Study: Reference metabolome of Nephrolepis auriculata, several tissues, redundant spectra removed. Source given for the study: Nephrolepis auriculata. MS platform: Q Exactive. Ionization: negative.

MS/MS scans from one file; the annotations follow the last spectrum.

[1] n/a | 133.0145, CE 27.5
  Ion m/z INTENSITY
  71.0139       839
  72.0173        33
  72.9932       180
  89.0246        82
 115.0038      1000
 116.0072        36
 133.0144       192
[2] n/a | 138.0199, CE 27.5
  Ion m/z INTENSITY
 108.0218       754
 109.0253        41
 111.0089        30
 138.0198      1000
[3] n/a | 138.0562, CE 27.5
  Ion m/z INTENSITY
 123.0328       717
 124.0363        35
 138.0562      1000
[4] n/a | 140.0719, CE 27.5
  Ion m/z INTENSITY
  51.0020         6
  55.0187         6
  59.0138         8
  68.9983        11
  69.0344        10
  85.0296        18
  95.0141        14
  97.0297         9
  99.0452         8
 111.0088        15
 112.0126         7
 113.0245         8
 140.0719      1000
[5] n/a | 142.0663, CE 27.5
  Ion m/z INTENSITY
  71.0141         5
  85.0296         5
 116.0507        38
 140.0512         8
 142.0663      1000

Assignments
1 (133.0145): The ion is C4H5O5-. Estimated probability 1.00.
Assigned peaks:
- 71.0139: C3H3O2-
- 72.9932: C2HO3-
- 89.0246: C3H5O3-
- 115.0038: C4H3O4-
- 133.0144: precursor
2 (138.0199): Best formula C6H5NO3 as [M-H]-; not identified further.
3 (138.0562): Ion C7H8NO2-, likely [M-H]- of C7H9NO2; structure open.
Assigned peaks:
- 123.0328: C6H5NO2-•
- 138.0562: precursor
4 (140.0719): The ion is C7H10NO2-. Estimated probability 1.00.
Assigned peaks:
- 55.0187: C3H3O-
- 59.0138: C2H3O2-
- 68.9983: C3HO2-
- 69.0344: C4H5O-
- 85.0296: C4H5O2-
- 95.0141: C5H3O2-
- 97.0297: C5H5O2-
- 99.0452: C5H7O2-
- 140.0719: precursor
5 (142.0663): Ion C10H8N-, likely [M-H]- of C10H9N; structure open.
Structure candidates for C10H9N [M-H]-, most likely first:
- 0.08 3-ethenyl-1H-indole, C=Cc1c[nH]c2ccccc12
- 0.03 2-ethenyl-1H-indole, C=Cc1cc2ccccc2[nH]1
- 0.89 other
Assigned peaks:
- 116.0507: C8H6N-
- 142.0663: precursor
